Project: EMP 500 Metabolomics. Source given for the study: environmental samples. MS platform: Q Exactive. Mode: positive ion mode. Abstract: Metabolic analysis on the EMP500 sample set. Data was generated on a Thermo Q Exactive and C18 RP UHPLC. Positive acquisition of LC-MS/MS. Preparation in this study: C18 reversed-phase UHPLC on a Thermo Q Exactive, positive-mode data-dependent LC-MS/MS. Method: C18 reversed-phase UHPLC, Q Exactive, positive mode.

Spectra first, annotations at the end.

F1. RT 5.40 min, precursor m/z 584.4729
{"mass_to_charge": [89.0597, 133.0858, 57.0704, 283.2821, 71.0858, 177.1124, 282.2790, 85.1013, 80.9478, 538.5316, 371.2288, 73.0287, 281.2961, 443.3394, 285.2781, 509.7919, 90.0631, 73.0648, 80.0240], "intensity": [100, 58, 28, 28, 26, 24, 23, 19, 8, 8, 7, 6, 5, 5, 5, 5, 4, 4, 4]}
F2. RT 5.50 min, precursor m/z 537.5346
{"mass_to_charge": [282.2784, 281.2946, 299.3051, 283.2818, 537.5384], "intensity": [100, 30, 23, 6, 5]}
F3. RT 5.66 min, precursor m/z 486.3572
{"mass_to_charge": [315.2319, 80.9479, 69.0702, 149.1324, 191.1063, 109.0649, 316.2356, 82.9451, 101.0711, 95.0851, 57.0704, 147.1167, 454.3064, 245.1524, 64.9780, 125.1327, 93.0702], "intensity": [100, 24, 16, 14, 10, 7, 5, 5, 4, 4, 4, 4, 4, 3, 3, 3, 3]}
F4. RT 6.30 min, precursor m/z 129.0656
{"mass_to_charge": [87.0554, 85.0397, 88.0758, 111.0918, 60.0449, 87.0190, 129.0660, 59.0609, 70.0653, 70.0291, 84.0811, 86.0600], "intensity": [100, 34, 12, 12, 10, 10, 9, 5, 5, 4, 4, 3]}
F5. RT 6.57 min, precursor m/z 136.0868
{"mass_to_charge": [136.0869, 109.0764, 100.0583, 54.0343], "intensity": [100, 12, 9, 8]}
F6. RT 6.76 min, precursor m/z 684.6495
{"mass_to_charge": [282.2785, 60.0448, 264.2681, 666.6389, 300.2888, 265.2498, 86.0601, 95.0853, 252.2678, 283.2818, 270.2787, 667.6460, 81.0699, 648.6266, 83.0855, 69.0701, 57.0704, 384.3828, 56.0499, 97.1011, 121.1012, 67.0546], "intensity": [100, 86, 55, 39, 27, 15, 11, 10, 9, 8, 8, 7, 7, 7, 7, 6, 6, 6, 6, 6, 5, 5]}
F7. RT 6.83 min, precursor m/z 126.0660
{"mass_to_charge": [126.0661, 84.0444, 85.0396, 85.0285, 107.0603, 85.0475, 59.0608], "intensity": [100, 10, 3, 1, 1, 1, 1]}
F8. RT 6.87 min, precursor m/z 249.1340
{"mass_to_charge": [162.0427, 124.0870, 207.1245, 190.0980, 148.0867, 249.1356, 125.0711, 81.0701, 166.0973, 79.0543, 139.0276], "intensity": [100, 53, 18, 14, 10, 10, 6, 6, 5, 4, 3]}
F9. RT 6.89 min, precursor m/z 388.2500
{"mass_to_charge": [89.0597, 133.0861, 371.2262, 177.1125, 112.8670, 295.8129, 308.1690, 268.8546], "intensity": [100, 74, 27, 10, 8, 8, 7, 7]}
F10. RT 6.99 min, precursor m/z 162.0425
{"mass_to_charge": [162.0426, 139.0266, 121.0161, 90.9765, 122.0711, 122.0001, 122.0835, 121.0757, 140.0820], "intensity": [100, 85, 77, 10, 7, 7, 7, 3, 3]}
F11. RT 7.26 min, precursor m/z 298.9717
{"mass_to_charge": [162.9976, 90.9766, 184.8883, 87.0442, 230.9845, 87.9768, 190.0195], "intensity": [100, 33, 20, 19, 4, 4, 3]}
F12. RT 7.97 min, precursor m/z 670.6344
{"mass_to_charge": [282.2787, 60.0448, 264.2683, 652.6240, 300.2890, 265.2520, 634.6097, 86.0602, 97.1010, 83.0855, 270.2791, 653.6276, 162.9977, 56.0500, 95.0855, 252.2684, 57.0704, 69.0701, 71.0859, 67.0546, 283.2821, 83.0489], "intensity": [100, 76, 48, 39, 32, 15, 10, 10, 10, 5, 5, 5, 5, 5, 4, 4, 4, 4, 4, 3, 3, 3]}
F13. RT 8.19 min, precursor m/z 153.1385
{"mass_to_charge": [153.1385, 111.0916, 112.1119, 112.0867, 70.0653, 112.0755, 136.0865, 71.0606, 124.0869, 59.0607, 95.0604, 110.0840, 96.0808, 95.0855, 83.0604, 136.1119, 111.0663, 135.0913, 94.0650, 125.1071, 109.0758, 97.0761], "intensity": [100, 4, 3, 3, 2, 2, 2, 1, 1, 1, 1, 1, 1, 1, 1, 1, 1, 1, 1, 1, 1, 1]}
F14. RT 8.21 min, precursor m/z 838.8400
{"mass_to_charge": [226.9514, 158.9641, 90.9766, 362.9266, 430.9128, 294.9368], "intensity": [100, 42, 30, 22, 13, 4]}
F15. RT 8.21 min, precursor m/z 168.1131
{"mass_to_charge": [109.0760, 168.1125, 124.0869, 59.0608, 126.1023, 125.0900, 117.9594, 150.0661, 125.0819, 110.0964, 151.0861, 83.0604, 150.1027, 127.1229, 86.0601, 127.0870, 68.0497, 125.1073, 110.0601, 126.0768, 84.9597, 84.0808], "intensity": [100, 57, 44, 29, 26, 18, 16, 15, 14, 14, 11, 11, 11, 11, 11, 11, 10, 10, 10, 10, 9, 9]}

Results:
F1 (584.4729): The ion is C30H66NO9+. Class: Organooxygen compounds.
F2 (537.5346): The ion is C34H69N2O2+. Class: Fatty Acyls.
F3 (486.3572): The ion is C30H48NO4+.
F4 (129.0656): Fragments: 87.0554 C3H7N2O+, 87.0190 C2H3N2O2+, 85.0397 C3H5N2O+, 70.0653 C4H8N+, 60.0449 C2H6NO+, 59.0609 C2H7N2+. The ion is C5H9N2O2+.
F5 (136.0868): C7H10N3+; most likely C7H9N3 as [M+H]+. No structure assigned.
Ranked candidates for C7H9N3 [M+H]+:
- 6,7-dihydro-5H-cyclopenta[d]pyrimidin-4-amine, Nc1ncnc2c1CCC2, p=0.08
- piperidine-2,6-dicarbonitrile, N#CC1CCCC(C#N)N1, p=0.05
- other, p=0.87
F6 (684.6495): The ion is C42H86NO5+. Class: Sphingolipids.
F7 (126.0660): Fragment formulas: 85.0396 C3H5N2O+, 84.0444 C4H6NO+, 59.0608 C2H7N2+. The ion is C5H8N3O+. Class: Diazines.
F8 (249.1340): The ion is C12H17N4O2+. Another ion of the same compound would help confirm this.
F9 (388.2500): Peaks explained: 371.2262 C20H35O4S+, 308.1690 C17H26NO2S+. Level 4: C20H38NO4S+.
F10 (162.0425): Not annotated.
F11 (298.9717): Unassigned.
F12 (670.6344): Assigned ions: 652.6240 C41H82NO4+, 300.2890 C18H38NO2+, 282.2787 C18H36NO+, 265.2520 C18H33O+, 264.2683 C18H34N+, 60.0448 C2H6NO+. C41H84NO5+; most likely C41H83NO5 as [M+H]+. No structure assigned. Class: Sphingolipids.
F13 (153.1385): The ion is C9H17N2+.
F14 (838.8400): Unknown.
F15 (168.1131): Peaks explained: 151.0861 C8H11N2O+, 126.1023 C6H12N3+, 124.0869 C6H10N3+, 110.0964 C7H12N+, 109.0760 C6H9N2+, 59.0608 C2H7N2+. C8H14N3O+; most likely C8H13N3O as [M+H]+. No structure assigned.
